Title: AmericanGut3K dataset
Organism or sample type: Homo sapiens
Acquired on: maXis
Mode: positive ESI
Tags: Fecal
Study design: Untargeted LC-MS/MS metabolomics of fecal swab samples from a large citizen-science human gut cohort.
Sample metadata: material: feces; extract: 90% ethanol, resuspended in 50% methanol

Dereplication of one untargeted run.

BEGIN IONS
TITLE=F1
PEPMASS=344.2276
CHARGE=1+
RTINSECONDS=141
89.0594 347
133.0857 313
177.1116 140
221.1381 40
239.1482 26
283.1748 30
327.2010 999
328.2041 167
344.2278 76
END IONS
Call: [M+NH4]+ of C14H30O8: heptaethylene glycol, OCCOCCOCCOCCOCCOCCOCCO. Class: Organooxygen compounds.
Assigned peaks: 89.0594 C4H9O2+ (*CCOCCO); 327.2010 C14H31O8+; 344.2278 precursor
Structure candidates for C14H30O8 [M+NH4]+, most likely first: heptaethylene glycol, OCCOCCOCCOCCOCCOCCOCCO 0.97; other 0.03

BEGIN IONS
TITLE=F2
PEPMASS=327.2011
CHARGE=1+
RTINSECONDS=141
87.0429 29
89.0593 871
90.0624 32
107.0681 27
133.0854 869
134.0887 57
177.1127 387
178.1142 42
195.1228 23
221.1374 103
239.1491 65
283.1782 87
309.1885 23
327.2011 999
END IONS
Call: Composition C14H31O8+; not identified further.
Assigned peaks: 89.0593 C4H9O2+; 221.1374 C10H21O5+; 239.1491 C10H23O6+; 327.2011 precursor

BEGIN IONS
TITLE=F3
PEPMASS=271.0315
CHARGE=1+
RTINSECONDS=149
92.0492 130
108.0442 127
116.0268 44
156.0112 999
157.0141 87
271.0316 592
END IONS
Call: [M+H]+ of sulfamethizole (C9H10N4O2S2); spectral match. Cc1nnc(NS(=O)(=O)c2ccc(N)cc2)s1. Belongs to Benzenoids > Benzene and substituted derivatives.
Assigned peaks: 92.0492 C6H6N+ (*c1ccc(N)cc1); 108.0442 C6H6NO+; 116.0268 C3H6N3S+; 156.0112 C6H6NO2S+ (*S(=O)(=O)c1ccc(N)cc1); 271.0316 precursor

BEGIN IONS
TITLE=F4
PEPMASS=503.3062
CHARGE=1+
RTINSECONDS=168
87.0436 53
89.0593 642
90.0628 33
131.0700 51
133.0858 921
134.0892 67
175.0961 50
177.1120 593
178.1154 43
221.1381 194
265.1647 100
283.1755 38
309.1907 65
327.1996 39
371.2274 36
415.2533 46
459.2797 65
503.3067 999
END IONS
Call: Level 2: undecaethylene glycol | C22H46O12 | [M+H]+ | OCCOCCOCCOCCOCCOCCOCCOCCOCCOCCOCCO.
Assigned peaks: 87.0436 C4H7O2+; 89.0593 C4H9O2+ (*CCOCCO); 131.0700 C6H11O3+; 175.0961 C8H15O4+; 221.1381 C10H21O5+ (*CCOCCOCCOCCOCCO); 265.1647 C12H25O6+ (*CCOCCOCCOCCOCCOCCO); 283.1755 C12H27O7+ (*OCCOCCOCCOCCOCCOCCO); 327.1996 C14H31O8+ (*OCCOCCOCCOCCOCCOCCOCCO); 503.3067 precursor

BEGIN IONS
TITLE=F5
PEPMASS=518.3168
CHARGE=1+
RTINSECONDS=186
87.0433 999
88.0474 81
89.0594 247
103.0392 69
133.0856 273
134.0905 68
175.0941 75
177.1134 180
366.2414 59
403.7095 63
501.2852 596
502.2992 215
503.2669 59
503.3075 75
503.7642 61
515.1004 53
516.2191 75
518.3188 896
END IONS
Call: Ion C22H48NO12+, likely [M+NH4]+ of C22H44O12; structure open.
Assigned peaks: 87.0433 C4H7O2+; 89.0594 C4H9O2+; 103.0392 C4H7O3+; 518.3188 precursor
Structure candidates for C22H44O12 [M+NH4]+, most likely first: CC(=O)OCCOCCOCCOCCOCCOCCOCCOCCOCCOCCO (in silico) 0.11; COC(=O)CCOCCOCCOCCOCCOCCOCCOCCOCCOCCO 0.08; other 0.81

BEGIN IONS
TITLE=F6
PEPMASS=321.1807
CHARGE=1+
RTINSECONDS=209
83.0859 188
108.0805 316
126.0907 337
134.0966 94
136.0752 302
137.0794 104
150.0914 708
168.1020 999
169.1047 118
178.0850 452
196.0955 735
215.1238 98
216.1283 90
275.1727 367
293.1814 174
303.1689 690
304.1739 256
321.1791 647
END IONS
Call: Ion C17H25N2O4+, likely [M+H]+ of C17H24N2O4; structure open.
Assigned peaks: 83.0859 C6H11+; 108.0805 C7H10N+; 126.0907 C7H12NO+; 134.0966 C9H12N+; 136.0752 C8H10NO+; 150.0914 C9H12NO+; 168.1020 C9H14NO2+; 178.0850 C10H12NO2+; 196.0955 C10H14NO3+; 303.1689 C17H23N2O3+; 321.1791 precursor

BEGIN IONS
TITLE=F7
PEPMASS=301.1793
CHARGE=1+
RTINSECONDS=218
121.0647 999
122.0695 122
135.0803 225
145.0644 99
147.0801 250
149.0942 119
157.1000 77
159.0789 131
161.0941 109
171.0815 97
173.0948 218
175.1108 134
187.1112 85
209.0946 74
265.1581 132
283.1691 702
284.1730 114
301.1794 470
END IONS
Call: Composition C19H25O3+; not identified further. Class: Steroids and steroid derivatives.
Assigned peaks: 121.0647 C8H9O+; 135.0803 C9H11O+; 145.0644 C10H9O+; 147.0801 C10H11O+; 157.1000 C12H13+; 173.0948 C12H13O+; 175.1108 C12H15O+; 187.1112 C13H15O+; 265.1581 C19H21O+; 283.1691 C19H23O2+; 301.1794 precursor

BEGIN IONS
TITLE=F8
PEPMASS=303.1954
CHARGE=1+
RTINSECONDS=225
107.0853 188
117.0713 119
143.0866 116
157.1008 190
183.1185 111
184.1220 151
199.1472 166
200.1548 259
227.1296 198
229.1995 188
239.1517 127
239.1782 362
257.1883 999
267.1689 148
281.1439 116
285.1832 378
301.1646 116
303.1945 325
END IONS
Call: Composition C19H27O3+; not identified further.
Assigned peaks: 107.0853 C8H11+; 157.1008 C12H13+; 199.1472 C15H19+; 200.1548 C15H20+•; 239.1782 C18H23+; 257.1883 C18H25O+; 285.1832 C19H25O2+; 303.1945 precursor

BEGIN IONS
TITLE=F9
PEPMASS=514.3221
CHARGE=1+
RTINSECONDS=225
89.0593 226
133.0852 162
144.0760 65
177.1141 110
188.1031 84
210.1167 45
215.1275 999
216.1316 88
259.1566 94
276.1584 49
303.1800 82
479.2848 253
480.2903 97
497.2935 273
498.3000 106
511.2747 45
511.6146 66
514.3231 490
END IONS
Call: Ion C23H48NO11+, likely [M+NH4]+ of C23H44O11; structure open.
Assigned peaks: 89.0593 C4H9O2+; 215.1275 C11H19O4+; 276.1584 C16H22NO3+; 479.2848 C23H43O10+; 497.2935 C23H45O11+; 514.3231 precursor
Structure candidates for C23H44O11 [M+NH4]+, most likely first: O=C(O)CCCCCCCC(=O)OCCOCCOCCOCCOCCOCCOCCO (in silico) 0.20; other 0.80

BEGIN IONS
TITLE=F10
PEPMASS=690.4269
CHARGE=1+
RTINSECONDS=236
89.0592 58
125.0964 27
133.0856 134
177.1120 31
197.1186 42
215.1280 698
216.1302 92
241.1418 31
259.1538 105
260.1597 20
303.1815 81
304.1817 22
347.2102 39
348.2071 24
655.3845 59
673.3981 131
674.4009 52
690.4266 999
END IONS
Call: Ion C31H64NO15+, likely [M+NH4]+ of C31H60O15; structure open.
Assigned peaks: 89.0592 C4H9O2+; 215.1280 C11H19O4+; 241.1418 C13H21O4+; 259.1538 C13H23O5+; 655.3845 C31H59O14+; 673.3981 C31H61O15+; 690.4266 precursor
Structure candidates for C31H60O15 [M+NH4]+, most likely first: O=C(O)CCCCCCCC(=O)OCCOCCOCCOCCOCCOCCOCCOCCOCCOCCOCCO (in silico) 0.19; other 0.81

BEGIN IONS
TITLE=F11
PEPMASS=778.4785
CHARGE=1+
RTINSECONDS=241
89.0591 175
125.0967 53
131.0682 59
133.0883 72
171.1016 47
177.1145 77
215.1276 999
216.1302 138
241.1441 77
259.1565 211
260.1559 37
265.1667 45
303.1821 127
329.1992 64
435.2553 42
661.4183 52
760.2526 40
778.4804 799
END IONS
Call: Composition C35H72NO17+; not identified further.
Assigned peaks: 89.0591 C4H9O2+; 125.0967 C8H13O+; 171.1016 C9H15O3+; 215.1276 C11H19O4+; 241.1441 C13H21O4+; 259.1565 C16H21NO2+•; 303.1821 C18H25NO3+•; 661.4183 C34H61O12+; 778.4804 precursor

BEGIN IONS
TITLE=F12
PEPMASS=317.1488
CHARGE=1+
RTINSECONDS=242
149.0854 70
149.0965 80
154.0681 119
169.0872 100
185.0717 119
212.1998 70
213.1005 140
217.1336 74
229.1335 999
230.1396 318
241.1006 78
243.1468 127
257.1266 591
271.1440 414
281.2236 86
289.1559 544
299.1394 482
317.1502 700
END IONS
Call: Ion C17H21N2O4+, likely [M+H]+ of C17H20N2O4; structure open.
Assigned peaks: 149.0965 C10H13O+; 185.0717 C11H9N2O+; 213.1005 C13H13N2O+; 217.1336 C13H17N2O+; 229.1335 C14H17N2O+; 257.1266 C15H17N2O2+; 271.1440 C16H19N2O2+; 289.1559 C16H21N2O3+; 299.1394 C17H19N2O3+; 317.1502 precursor
Structure candidates for C17H20N2O4 [M+H]+, most likely first: C=CC1=C(C)C(=O)NC1=Cc1[nH]c(OC)c(CCC(=O)O)c1C 0.06; CC(=O)c1c(O)[nH]c(C=C2N=C(C)C(CCC(=O)O)=C2C)c1C 0.04; other 0.90

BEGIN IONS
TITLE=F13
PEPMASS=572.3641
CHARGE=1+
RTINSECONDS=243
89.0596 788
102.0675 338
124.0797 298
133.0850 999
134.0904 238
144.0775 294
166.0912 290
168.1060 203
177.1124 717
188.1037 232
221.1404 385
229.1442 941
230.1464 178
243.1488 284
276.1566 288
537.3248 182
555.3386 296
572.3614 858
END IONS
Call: Composition C26H54NO12+; not identified further.
Assigned peaks: 89.0596 C4H9O2+; 221.1404 C13H19NO2+•; 229.1442 C12H21O4+; 537.3248 C26H49O11+; 555.3386 C26H51O12+; 572.3614 precursor

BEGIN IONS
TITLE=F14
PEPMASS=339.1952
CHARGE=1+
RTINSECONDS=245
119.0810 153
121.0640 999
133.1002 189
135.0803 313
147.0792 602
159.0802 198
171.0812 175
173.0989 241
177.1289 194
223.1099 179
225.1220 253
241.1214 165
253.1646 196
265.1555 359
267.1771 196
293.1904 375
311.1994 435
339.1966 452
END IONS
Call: Composition C22H27O3+; not identified further.
Assigned peaks: 121.0640 C8H9O+; 135.0803 C9H11O+; 147.0792 C10H11O+; 159.0802 C11H11O+; 171.0812 C12H11O+; 223.1099 C16H15O+; 241.1214 C16H17O2+; 293.1904 C21H25O+; 311.1994 C21H27O2+; 339.1966 precursor

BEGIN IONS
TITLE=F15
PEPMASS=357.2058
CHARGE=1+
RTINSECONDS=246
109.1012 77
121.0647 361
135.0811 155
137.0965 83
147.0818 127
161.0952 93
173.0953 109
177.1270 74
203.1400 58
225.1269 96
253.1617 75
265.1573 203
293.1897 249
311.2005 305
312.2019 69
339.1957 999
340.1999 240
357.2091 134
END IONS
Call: Composition C22H29O4+; not identified further.
Assigned peaks: 109.1012 C8H13+; 121.0647 C8H9O+; 135.0811 C9H11O+; 137.0965 C9H13O+; 161.0952 C11H13O+; 173.0953 C12H13O+; 177.1270 C12H17O+; 225.1269 C16H17O+; 265.1573 C19H21O+; 293.1897 C21H25O+; 311.2005 C21H27O2+; 339.1957 C22H27O3+; 357.2091 precursor

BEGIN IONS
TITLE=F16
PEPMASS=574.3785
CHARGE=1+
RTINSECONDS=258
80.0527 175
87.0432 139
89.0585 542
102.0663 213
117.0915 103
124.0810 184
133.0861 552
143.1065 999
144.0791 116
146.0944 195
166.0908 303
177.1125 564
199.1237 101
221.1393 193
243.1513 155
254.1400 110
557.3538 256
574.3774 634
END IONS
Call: Ion C26H56NO12+, likely [M+NH4]+ of C26H52O12; structure open.
Assigned peaks: 87.0432 C4H7O2+; 89.0585 C4H9O2+; 117.0915 C6H13O2+; 143.1065 C8H15O2+; 221.1393 C10H21O5+; 557.3538 C26H53O12+; 574.3774 precursor
Structure candidates for C26H52O12 [M+NH4]+, most likely first: CCCCCC(=O)OCCOCCOCCOCCOCCOCCOCCOCCOCCOCCO 0.10; other 0.90

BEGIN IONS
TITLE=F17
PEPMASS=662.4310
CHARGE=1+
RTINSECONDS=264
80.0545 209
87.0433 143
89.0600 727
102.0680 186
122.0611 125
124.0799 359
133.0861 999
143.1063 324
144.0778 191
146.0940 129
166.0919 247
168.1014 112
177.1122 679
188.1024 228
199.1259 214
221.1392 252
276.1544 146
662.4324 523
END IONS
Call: Ion C30H64NO14+, likely [M+NH4]+ of C30H60O14; structure open.
Assigned peaks: 87.0433 C4H7O2+; 89.0600 C4H9O2+; 143.1063 C8H15O2+; 168.1014 C9H14NO2+; 221.1392 C10H21O5+; 662.4324 precursor
Structure candidates for C30H60O14 [M+NH4]+, most likely first: CCCCCC(=O)OCCOCCOCCOCCOCCOCCOCCOCCOCCOCCOCCOCCO 0.13; other 0.87

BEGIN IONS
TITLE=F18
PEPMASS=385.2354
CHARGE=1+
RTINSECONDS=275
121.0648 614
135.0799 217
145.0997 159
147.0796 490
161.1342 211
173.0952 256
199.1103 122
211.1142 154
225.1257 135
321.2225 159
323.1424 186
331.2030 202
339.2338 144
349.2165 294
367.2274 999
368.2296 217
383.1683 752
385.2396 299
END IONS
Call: Ion C24H33O4+, likely [M+H]+ of C24H32O4; structure open.
Assigned peaks: 121.0648 C8H9O+; 135.0799 C9H11O+; 147.0796 C10H11O+; 173.0952 C12H13O+; 199.1103 C14H15O+; 225.1257 C16H17O+; 321.2225 C23H29O+; 331.2030 C24H27O+; 349.2165 C24H29O2+; 367.2274 C24H31O3+; 385.2396 precursor
Structure candidates for C24H32O4 [M+H]+, most likely first: CC(CCC(=O)O)C1CCC2C3CCC4=CC(=O)C=CC4(C)C3CC(=O)C12C 0.29; CC12C=CC(=O)C=C1CCC1C2CCC2(C)C1C1CCC1C2(O)CCC(=O)O 0.07; other 0.64

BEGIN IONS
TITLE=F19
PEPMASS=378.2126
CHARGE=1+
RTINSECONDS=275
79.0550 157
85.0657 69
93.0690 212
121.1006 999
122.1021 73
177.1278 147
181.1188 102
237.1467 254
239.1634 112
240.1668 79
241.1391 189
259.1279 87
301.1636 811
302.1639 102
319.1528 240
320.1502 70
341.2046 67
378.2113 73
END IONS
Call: Ion C17H32NO8+, likely [M+NH4]+ of C17H28O8; structure open.
Assigned peaks: 79.0550 C6H7+; 93.0690 C7H9+; 121.1006 C9H13+; 177.1278 C12H17O+; 237.1467 C14H21O3+; 239.1634 C14H23O3+; 301.1636 C15H25O6+; 378.2113 precursor
Structure candidates for C17H28O8 [M+NH4]+, most likely first: [5-acetyloxy-3,3-bis(2-acetyloxyethyl)pentyl] acetate, CC(=O)OCCC(CCOC(C)=O)(CCOC(C)=O)CCOC(C)=O 0.14; 4,6,8-triacetyloxynonan-2-yl acetate, CC(=O)OC(C)CC(CC(CC(C)OC(C)=O)OC(C)=O)OC(C)=O 0.11; [(2R,3R,4R,5S)-3,4,5-triacetyloxynonan-2-yl] acetate, CCCCC(OC(C)=O)C(OC(C)=O)C(OC(C)=O)C(C)OC(C)=O 0.06; CC(=O)OCC(CCCCCC(COC(C)=O)OC(C)=O)OC(C)=O (in silico) 0.03; other 0.66

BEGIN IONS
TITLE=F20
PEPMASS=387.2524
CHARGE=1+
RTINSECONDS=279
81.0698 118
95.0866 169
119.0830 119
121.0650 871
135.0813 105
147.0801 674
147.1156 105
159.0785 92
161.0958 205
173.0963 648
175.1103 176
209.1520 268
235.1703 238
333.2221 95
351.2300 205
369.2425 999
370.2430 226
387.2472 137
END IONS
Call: Ion C24H35O4+, likely [M+H]+ of C24H34O4; structure open. Class: Steroids and steroid derivatives.
Assigned peaks: 81.0698 C6H9+; 121.0650 C8H9O+; 147.0801 C10H11O+; 147.1156 C11H15+; 161.0958 C11H13O+; 173.0963 C12H13O+; 175.1103 C12H15O+; 209.1520 C13H21O2+; 333.2221 C24H29O+; 351.2300 C24H31O2+; 369.2425 C24H33O3+
Structure candidates for C24H34O4 [M+H]+, most likely first: 7alpha-Hydroxy-3-oxochola-1,4-dien-24-oic Acid, CC(CCC(=O)O)C1CCC2C3C(O)CC4=CC(=O)C=CC4(C)C3CCC12C 0.18; CC12C=CC(=O)C=C1CCC1C2CCC2(C)C(C(CO)CCC(=O)O)CCC12 0.06; other 0.76
